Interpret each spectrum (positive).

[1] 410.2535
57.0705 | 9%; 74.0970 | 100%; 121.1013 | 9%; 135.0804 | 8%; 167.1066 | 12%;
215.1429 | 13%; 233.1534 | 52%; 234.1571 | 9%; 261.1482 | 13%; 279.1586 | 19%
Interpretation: Ion formula C22H36NO6+; adduct and structure open. Elutes at 319 s.
Fragment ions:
  57.0705 = C4H9+
  135.0804 = C9H11O+
  167.1066 = C10H15O2+
  215.1429 = C15H19O+ loss of C7H17NO5
  233.1534 = C15H21O2+ loss of C7H15NO4
  261.1482 = C16H21O3+ loss of C6H15NO3
  279.1586 = C16H23O4+ loss of C6H13NO2

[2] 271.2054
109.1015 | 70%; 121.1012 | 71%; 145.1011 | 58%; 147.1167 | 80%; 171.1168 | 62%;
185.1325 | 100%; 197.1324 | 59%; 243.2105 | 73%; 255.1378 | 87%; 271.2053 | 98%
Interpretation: Ion formula C19H27O+; adduct and structure open. Elutes at 315 s.
Fragment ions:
  109.1015 = C8H13+ loss of C11H14O
  171.1168 = C13H15+ loss of C6H12O
  185.1325 = C14H17+ loss of C5H10O
  197.1324 = C15H17+ loss of C4H10O
  243.2105 = C18H27+ loss of CO
  271.2053 = precursor

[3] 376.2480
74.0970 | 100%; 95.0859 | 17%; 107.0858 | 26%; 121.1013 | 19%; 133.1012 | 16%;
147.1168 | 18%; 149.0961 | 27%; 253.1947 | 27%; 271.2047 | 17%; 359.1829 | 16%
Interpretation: Ion formula C22H34NO4+; adduct and structure open. Likely class: Prenol lipids. Elutes at 333 s.
Fragment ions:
  74.0970 = C4H12N+
  95.0859 = C7H11+
  107.0858 = C8H11+
  253.1947 = C19H25+ loss of C3H9NO4

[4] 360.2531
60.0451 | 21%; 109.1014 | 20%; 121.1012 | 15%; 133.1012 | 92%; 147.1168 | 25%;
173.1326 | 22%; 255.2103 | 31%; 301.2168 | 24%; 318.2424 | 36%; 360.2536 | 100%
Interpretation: Ion C22H34NO3+, likely [M+H]+ of C22H33NO3; structure open. Likely class: Prenol lipids. Elutes at 318 s.
Fragment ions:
  60.0451 = C2H6NO+
  109.1014 = C8H13+
  255.2103 = C19H27+ loss of C3H7NO3
  301.2168 = C20H29O2+ loss of C2H5NO
  318.2424 = C20H32NO2+ loss of C2H2O
  360.2536 = precursor

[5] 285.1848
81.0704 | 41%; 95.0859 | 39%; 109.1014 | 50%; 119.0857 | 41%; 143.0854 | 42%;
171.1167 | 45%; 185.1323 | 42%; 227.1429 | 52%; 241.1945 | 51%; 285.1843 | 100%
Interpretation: Ion formula C19H25O2+; adduct and structure open. Elutes at 328 s.
Fragment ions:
  81.0704 = C6H9+
  95.0859 = C7H11+ loss of C12H14O2
  109.1014 = C8H13+ loss of C11H12O2
  119.0857 = C9H11+ loss of C10H14O2
  143.0854 = C11H11+ loss of C8H14O2
  171.1167 = C13H15+ loss of C6H10O2
  185.1323 = C14H17+ loss of C5H8O2
  227.1429 = C16H19O+ loss of C3H6O
  241.1945 = C18H25+ loss of CO2
  285.1843 = precursor

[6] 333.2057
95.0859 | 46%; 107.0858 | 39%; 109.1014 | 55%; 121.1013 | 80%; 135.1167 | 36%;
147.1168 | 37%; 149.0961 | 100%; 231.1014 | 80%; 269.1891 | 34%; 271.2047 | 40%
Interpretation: Ion formula C20H29O4+; adduct and structure open. Elutes at 329 s.
Fragment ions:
  95.0859 = C7H11+
  107.0858 = C8H11+
  109.1014 = C8H13+
  231.1014 = C14H15O3+ loss of C6H14O

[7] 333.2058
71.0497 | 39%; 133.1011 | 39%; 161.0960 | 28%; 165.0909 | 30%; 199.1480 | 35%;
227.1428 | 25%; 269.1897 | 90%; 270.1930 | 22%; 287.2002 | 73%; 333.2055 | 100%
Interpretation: Ion C20H29O4+, likely [M+H]+ of C20H28O4; structure open. Elutes at 324 s.
Fragment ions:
  71.0497 = C4H7O+
  161.0960 = C11H13O+ loss of C9H16O3
  165.0909 = C10H13O2+ loss of C10H16O2
  199.1480 = C15H19+ loss of C5H10O4
  227.1428 = C16H19O+ loss of C4H10O3
  269.1897 = C19H25O+ loss of CH2O2 + H2O
  287.2002 = C19H27O2+ loss of CH2O2
  333.2055 = precursor

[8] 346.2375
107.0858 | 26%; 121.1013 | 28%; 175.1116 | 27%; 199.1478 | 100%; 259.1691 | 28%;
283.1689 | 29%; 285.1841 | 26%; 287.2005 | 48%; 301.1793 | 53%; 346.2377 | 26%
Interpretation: Ion formula C21H32NO3+; adduct and structure open. Elutes at 328 s.
Fragment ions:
  107.0858 = C8H11+
  175.1116 = C12H15O+ loss of C9H17NO2
  199.1478 = C15H19+ loss of C6H13NO3
  259.1691 = C17H23O2+ loss of C4H9NO
  283.1689 = C19H23O2+ loss of C2H9NO
  287.2005 = C19H27O2+ loss of C2H5NO
  346.2377 = precursor

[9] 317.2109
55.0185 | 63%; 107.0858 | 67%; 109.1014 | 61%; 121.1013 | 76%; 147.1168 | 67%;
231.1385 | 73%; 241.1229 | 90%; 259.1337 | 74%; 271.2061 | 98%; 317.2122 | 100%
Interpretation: Ion formula C20H29O3+; adduct and structure open. Elutes at 324 s.
Fragment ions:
  55.0185 = C3H3O+
  107.0858 = C8H11+
  109.1014 = C8H13+
  231.1385 = C15H19O2+ loss of C5H10O
  259.1337 = C16H19O3+ loss of C4H10
  271.2061 = C19H27O+ loss of CH2O2
  317.2122 = precursor

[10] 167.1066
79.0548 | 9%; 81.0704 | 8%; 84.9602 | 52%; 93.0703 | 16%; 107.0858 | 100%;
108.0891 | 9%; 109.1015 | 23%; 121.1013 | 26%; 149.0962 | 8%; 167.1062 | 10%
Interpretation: Ion C10H15O2+, likely [M+H]+ of C10H14O2; structure open. Elutes at 317 s.
Fragment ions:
  79.0548 = C6H7+ loss of C4H8O2
  81.0704 = C6H9+ loss of C4H6O2
  93.0703 = C7H9+ loss of C3H6O2
  107.0858 = C8H11+ loss of C2H4O2
  109.1015 = C8H13+ loss of C2H2O2
  167.1062 = precursor

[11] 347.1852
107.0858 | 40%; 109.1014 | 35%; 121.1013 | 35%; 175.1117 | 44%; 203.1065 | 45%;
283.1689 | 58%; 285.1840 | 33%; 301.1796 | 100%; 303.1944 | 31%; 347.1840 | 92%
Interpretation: Ion formula C20H27O5+; adduct and structure open. Elutes at 329 s.
Fragment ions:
  107.0858 = C8H11+
  109.1014 = C8H13+
  175.1117 = C12H15O+ loss of C8H12O4
  203.1065 = C13H15O2+ loss of C7H12O3
  283.1689 = C19H23O2+ loss of CH2O2 + H2O
  301.1796 = C19H25O3+ loss of CH2O2
  347.1840 = precursor

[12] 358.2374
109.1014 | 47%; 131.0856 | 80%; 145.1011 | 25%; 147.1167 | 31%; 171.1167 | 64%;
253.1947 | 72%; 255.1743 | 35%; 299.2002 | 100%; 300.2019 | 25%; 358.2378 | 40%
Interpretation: Level 3: related to the [M+CH3CN+H]+ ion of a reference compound, C=CC1(C)C=C2C(O)CC3C(C)(C(=O)O)CCCC3(C)C2CC1, with -H2 (-2.0157 Da). Formula C20H28O3, [M+CH3CN+H]+. Treat the relationship as a lead only. Elutes at 313 s.
Fragment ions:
  109.1014 = C8H13+
  171.1167 = C13H15+ loss of C9H17NO3
  253.1947 = C19H25+ loss of C3H7NO3
  299.2002 = C20H27O2+ loss of C2H5NO
  358.2378 = precursor

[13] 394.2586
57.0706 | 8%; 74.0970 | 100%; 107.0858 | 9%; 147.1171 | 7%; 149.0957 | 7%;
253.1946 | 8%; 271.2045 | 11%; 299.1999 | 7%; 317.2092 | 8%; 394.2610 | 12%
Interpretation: Ion formula C22H36NO5+; adduct and structure open. Likely class: Prenol lipids. Elutes at 320 s.
Fragment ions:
  57.0706 = C4H9+
  74.0970 = C4H12N+
  107.0858 = C8H11+
  253.1946 = C19H25+ loss of C3H11NO5
  394.2610 = precursor

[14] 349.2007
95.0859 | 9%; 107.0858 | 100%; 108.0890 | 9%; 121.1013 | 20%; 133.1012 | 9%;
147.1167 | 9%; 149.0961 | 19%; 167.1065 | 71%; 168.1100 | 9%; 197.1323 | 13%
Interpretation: Ion formula C20H29O5+; adduct and structure open. Elutes at 319 s.
Fragment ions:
  95.0859 = C7H11+
  107.0858 = C8H11+
  167.1065 = C10H15O2+ loss of C10H14O3
  197.1323 = C15H17+ loss of C5H12O5

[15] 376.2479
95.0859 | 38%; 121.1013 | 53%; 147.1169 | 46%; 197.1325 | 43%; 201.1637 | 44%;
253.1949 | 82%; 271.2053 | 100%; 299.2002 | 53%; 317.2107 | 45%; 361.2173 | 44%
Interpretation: Ion formula probably C22H34NO4+. Elutes at 321 s.
Fragment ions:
  95.0859 = C7H11+
  197.1325 = C15H17+ loss of C7H17NO4
  201.1637 = C15H21+ loss of C7H13NO4
  253.1949 = C19H25+ loss of C3H9NO4
  271.2053 = C19H27O+ loss of C3H7NO3
  299.2002 = C20H27O2+ loss of C2H7NO2
  317.2107 = C20H29O3+ loss of C2H5NO

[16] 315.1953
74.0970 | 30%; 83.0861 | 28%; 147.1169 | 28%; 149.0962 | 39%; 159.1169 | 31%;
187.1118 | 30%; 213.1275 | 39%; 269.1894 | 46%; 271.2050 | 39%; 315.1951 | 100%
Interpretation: Ion formula C20H27O3+; adduct and structure open. Elutes at 313 s.
Fragment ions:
  83.0861 = C6H11+
  187.1118 = C13H15O+ loss of C7H12O2
  213.1275 = C15H17O+ loss of C5H10O2
  269.1894 = C19H25O+ loss of CH2O2
  315.1951 = precursor

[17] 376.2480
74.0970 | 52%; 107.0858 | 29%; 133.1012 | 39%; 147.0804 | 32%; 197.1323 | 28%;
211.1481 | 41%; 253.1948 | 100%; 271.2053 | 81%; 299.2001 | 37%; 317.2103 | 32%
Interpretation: Ion formula C22H34NO4+; adduct and structure open. Likely class: Prenol lipids. Elutes at 327 s.
Fragment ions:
  107.0858 = C8H11+
  147.0804 = C10H11O+
  197.1323 = C15H17+ loss of C7H17NO4
  211.1481 = C16H19+ loss of C6H15NO4
  253.1948 = C19H25+ loss of C3H9NO4
  271.2053 = C19H27O+ loss of C3H7NO3
  299.2001 = C20H27O2+ loss of C2H7NO2

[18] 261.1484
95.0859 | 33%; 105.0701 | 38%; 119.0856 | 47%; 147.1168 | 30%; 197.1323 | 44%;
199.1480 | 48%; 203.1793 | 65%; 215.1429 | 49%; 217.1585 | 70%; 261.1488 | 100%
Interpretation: Ion formula C16H21O3+; adduct and structure open. Elutes at 332 s.
Fragment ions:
  95.0859 = C7H11+ loss of C9H10O3
  105.0701 = C8H9+ loss of C8H12O3
  119.0856 = C9H11+ loss of C7H10O3
  197.1323 = C15H17+ loss of CH2O2 + H2O
  199.1480 = C15H19+ loss of CH2O3
  215.1429 = C15H19O+ loss of CH2O2
  217.1585 = C15H21O+ loss of CO2
  261.1488 = precursor

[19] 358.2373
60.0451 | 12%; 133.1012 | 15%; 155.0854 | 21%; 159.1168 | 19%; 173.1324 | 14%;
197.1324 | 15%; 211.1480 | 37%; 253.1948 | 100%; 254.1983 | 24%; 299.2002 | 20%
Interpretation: Ion C22H32NO3+, likely [M+H]+ of C22H31NO3; structure open. Likely class: Prenol lipids. Elutes at 329 s.
Fragment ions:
  60.0451 = C2H6NO+
  155.0854 = C12H11+
  197.1324 = C15H17+ loss of C7H15NO3
  211.1480 = C16H19+ loss of C6H13NO3
  253.1948 = C19H25+ loss of C3H7NO3
  299.2002 = C20H27O2+ loss of C2H5NO
Ranked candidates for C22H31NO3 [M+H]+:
  CC(=O)NC1CC2C(C)(C(=O)O)CCCC2(C)c2ccc(C(C)C)cc21 (in silico), p=0.12
  not listed, p=0.88

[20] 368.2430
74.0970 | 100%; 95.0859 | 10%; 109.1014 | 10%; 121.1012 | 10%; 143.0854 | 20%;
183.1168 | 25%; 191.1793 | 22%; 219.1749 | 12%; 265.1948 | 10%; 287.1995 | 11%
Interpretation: Ion formula C20H34NO5+; adduct and structure open. Elutes at 327 s.
Fragment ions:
  95.0859 = C7H11+
  109.1014 = C8H13+
  143.0854 = C11H11+
  183.1168 = C14H15+ loss of C6H19NO5
  191.1793 = C14H23+ loss of C6H11NO5
  219.1749 = C15H23O+ loss of C5H11NO4

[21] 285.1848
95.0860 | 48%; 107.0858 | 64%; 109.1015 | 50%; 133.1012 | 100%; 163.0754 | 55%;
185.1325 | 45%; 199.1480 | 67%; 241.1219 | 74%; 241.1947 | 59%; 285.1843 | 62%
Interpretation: Ion formula C19H25O2+; adduct and structure open. Elutes at 322 s.
Fragment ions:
  95.0860 = C7H11+ loss of C12H14O2
  107.0858 = C8H11+ loss of C11H14O2
  109.1015 = C8H13+ loss of C11H12O2
  163.0754 = C10H11O2+ loss of C9H14
  185.1325 = C14H17+ loss of C5H8O2
  199.1480 = C15H19+ loss of C4H6O2
  241.1219 = C16H17O2+ loss of C3H8
  241.1947 = C18H25+ loss of CO2
  285.1843 = precursor

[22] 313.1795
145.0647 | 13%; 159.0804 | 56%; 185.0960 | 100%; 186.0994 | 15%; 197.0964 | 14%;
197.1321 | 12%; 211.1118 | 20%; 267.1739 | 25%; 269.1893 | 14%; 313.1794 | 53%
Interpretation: Ion C20H25O3+, likely [M+H]+ of C20H24O3; structure open. Likely class: Prenol lipids. Elutes at 321 s.
Fragment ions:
  145.0647 = C10H9O+ loss of C10H16O2
  159.0804 = C11H11O+ loss of C9H14O2
  185.0960 = C13H13O+ loss of C7H12O2
  197.0964 = C14H13O+ loss of C6H12O2
  197.1321 = C15H17+ loss of C5H8O3
  211.1118 = C15H15O+ loss of C5H10O2
  267.1739 = C19H23O+ loss of CH2O2
  313.1794 = precursor
Ranked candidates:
  C=C(C)c1ccc2c(c1)C(=O)CC1C(C)(C(=O)O)CCCC21C as [M+H]+ (in silico), p=0.09
  15-Hydroxy-7-oxodehydroabietic acid, CC(C)(O)c1ccc2c(c1)C(=O)CC1C(C)(C(=O)O)CCCC21C as [M+H-H2O]+, p=0.08
  not listed, p=0.83

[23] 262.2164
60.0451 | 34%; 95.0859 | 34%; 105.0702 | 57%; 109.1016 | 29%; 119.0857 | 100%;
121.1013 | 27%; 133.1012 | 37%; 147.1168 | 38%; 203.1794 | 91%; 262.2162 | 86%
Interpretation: Ion formula C17H28NO+; adduct and structure open. Elutes at 321 s.
Fragment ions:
  60.0451 = C2H6NO+
  95.0859 = C7H11+ loss of C10H17NO
  105.0702 = C8H9+ loss of C9H19NO
  109.1016 = C8H13+ loss of C9H15NO
  119.0857 = C9H11+ loss of C8H17NO
  203.1794 = C15H23+ loss of C2H5NO
  262.2162 = precursor

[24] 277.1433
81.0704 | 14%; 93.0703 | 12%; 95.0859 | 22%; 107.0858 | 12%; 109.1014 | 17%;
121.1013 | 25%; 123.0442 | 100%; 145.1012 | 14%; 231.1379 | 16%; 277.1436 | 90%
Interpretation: Ion formula probably C16H21O4+. Elutes at 323 s.
Fragment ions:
  81.0704 = C6H9+ loss of C10H12O4
  93.0703 = C7H9+ loss of C9H12O4
  95.0859 = C7H11+ loss of C9H10O4
  107.0858 = C8H11+ loss of C8H10O4
  109.1014 = C8H13+ loss of C8H8O4
  123.0442 = C7H7O2+ loss of C9H14O2
  231.1379 = C15H19O2+ loss of CH2O2
  277.1436 = precursor

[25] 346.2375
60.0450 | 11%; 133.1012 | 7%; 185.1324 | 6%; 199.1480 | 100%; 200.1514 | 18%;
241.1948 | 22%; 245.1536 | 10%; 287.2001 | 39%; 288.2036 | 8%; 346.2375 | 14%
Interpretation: Ion formula C21H32NO3+; adduct and structure open. Elutes at 323 s.
Fragment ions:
  60.0450 = C2H6NO+
  185.1324 = C14H17+ loss of C7H15NO3
  199.1480 = C15H19+ loss of C6H13NO3
  241.1948 = C18H25+ loss of C3H7NO3
  245.1536 = C16H21O2+ loss of C5H11NO
  287.2001 = C19H27O2+ loss of C2H5NO
  346.2375 = precursor

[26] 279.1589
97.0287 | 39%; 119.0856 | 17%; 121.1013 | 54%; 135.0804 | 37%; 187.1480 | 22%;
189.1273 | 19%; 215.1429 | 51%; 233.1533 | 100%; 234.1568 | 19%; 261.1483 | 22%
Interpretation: Ion formula C16H23O4+; adduct and structure open. Elutes at 318 s.
Fragment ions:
  97.0287 = C5H5O2+ loss of C11H18O2
  119.0856 = C9H11+ loss of C7H12O4
  135.0804 = C9H11O+ loss of C7H12O3
  187.1480 = C14H19+ loss of C2H4O4
  189.1273 = C13H17O+ loss of C3H6O3
  215.1429 = C15H19O+ loss of CH2O2 + H2O
  233.1533 = C15H21O2+ loss of CH2O2
  261.1483 = C16H21O3+ loss of H2O

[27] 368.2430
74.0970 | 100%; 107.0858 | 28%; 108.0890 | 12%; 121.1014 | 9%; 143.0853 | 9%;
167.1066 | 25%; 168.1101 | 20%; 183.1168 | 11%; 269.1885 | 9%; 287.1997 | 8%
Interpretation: Ion formula C20H34NO5+; adduct and structure open. Elutes at 314 s.
Fragment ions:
  107.0858 = C8H11+
  143.0853 = C11H11+
  167.1066 = C10H15O2+
  183.1168 = C14H15+ loss of C6H19NO5

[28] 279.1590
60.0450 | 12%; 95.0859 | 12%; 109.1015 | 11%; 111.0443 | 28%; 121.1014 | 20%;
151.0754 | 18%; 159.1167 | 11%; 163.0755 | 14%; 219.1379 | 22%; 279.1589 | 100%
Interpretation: Ion formula C16H23O4+; adduct and structure open. Elutes at 333 s.
Fragment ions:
  95.0859 = C7H11+ loss of C9H12O4
  109.1015 = C8H13+ loss of C8H10O4
  111.0443 = C6H7O2+ loss of C10H16O2
  151.0754 = C9H11O2+ loss of C7H12O2
  163.0755 = C10H11O2+ loss of C6H12O2
  219.1379 = C14H19O2+ loss of C2H4O2
  279.1589 = precursor

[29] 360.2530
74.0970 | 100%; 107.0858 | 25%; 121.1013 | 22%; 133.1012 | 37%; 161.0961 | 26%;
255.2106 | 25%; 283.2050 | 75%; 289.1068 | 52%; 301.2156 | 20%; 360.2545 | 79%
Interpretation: Ion formula C22H34NO3+; adduct and structure open. Elutes at 324 s.
Fragment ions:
  107.0858 = C8H11+
  161.0961 = C11H13O+ loss of C11H21NO2
  255.2106 = C19H27+ loss of C3H7NO3
  360.2545 = precursor

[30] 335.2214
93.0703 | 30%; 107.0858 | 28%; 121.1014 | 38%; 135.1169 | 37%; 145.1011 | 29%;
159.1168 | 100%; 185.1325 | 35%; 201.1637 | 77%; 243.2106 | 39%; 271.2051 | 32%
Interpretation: Ion C20H31O4+, likely [M+H]+ of C20H30O4; structure open. Elutes at 315 s.
Fragment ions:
  93.0703 = C7H9+
  107.0858 = C8H11+
  185.1325 = C14H17+ loss of C6H14O4
  201.1637 = C15H21+ loss of C5H10O4
  243.2106 = C18H27+ loss of C2H4O4
  271.2051 = C19H27O+ loss of CH2O2 + H2O
Ranked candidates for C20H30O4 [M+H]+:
  Agathic acid, C=C1CCC2C(C)(C(=O)O)CCCC2(C)C1CCC(C)=CC(=O)O, p=0.15
  CC(C)C12CCC3(CCC4C(C)(C(=O)O)CCCC4(C)C3=O)C1O2, p=0.08
  C=CC1(C)CC(O)C2(CCC3C(C)(C(=O)O)CCCC3(C)C2=O)C1, p=0.06
  CC(C)C1=CC23CCC4C(C)(C(=O)O)CCCC4(C)C2CC1OO3, p=0.04
  CC(C)C1(O)C=C2C(=O)CC3C(C)(C(=O)O)CCCC3(C)C2CC1, p=0.03
  not listed, p=0.64

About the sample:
Source given for the study: environmental samples
Mass spectrometer: Q Exactive HF
Preparation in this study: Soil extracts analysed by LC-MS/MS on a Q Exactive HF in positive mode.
Material: forest soil
Method: positive mode LC-MS/MS, Q Exactive HF
Setting: forest
Project: Tuebingen Forest Soil Meta-Metabolome
